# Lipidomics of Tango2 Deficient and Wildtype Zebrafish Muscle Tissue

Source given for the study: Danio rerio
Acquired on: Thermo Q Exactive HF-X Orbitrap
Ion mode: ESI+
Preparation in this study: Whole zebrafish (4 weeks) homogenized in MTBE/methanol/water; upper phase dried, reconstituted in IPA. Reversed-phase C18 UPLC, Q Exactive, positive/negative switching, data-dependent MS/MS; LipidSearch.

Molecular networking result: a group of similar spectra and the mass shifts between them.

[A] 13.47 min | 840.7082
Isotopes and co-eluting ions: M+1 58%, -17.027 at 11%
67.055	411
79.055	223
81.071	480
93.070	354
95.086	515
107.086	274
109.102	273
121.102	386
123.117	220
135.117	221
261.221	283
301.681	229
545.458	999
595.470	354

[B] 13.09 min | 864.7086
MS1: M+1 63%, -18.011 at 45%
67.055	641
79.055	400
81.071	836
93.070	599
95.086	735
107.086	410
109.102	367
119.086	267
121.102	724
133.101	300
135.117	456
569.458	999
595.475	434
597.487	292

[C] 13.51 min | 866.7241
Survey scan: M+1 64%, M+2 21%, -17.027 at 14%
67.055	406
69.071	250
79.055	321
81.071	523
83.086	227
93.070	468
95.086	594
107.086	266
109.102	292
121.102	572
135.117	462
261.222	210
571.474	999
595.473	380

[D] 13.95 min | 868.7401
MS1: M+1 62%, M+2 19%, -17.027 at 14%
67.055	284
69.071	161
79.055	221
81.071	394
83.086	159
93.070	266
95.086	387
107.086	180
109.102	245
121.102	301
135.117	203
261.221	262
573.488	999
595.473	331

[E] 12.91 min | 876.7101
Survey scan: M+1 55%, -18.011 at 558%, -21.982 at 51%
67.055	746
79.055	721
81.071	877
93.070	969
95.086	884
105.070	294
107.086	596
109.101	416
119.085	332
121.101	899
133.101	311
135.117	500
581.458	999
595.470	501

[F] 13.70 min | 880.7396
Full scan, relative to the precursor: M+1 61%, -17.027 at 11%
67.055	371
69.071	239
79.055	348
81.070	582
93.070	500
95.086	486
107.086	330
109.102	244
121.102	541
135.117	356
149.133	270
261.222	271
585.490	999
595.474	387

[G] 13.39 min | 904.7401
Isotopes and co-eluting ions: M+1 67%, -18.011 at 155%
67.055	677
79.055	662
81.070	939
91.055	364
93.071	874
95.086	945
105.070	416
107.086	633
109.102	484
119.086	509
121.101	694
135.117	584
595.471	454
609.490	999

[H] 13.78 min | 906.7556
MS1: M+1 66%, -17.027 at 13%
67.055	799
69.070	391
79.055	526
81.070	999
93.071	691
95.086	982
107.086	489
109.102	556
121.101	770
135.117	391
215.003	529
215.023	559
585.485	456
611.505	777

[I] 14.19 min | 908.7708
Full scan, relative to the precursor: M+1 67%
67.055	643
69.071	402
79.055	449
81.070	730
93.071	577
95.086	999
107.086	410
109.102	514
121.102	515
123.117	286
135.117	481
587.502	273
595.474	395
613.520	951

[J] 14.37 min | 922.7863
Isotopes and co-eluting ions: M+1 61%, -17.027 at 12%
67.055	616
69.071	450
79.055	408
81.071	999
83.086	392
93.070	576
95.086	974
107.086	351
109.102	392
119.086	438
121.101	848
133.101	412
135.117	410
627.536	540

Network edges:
G vs F: delta m/z 24.000, +C2
F vs D: delta m/z 12.000, +C
J vs F: delta m/z 42.047, +C3H6
F vs E: delta m/z 4.029, +H4
F vs C: delta m/z 14.015, +CH2
H vs F: delta m/z 26.016, +C2H2
I vs G: delta m/z 4.031, +H4
D vs A: delta m/z 28.032, +C2H4
D vs B: delta m/z 4.031, +H4

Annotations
F: Lipid: TG 53:7 (C56H94O6, [M+NH4]+). Only the total of carbons and double bonds is known.
G: Ion C58H98NO6+, likely [M+NH4]+ of C58H94O6; structure open.
D: [M+NH4]+ of TG 52:6, C55H94O6 (rule-based lipid annotation). Sum composition; the individual chains are not resolved.
J: Tentative composition C59H104NO6+.
E: Ion C56H94NO6+, likely [M+NH4]+ of C56H90O6; structure open. (p = 0.92)
C: [M+NH4]+ of TG 52:7, C55H92O6 (rule-based lipid annotation). Only the total of carbons and double bonds is known.
H: Composition C58H100NO6+; not identified further. Likely class: Glycerolipids.
I: Lipid: TG 55:7 (C58H98O6, [M+NH4]+). Only the total of carbons and double bonds is known.
A: triacylglycerol; TG 50:6; C53H90O6; [M+NH4]+. Sum composition; the individual chains are not resolved.
B: Lipid: TG 52:8 (C55H90O6, [M+NH4]+).
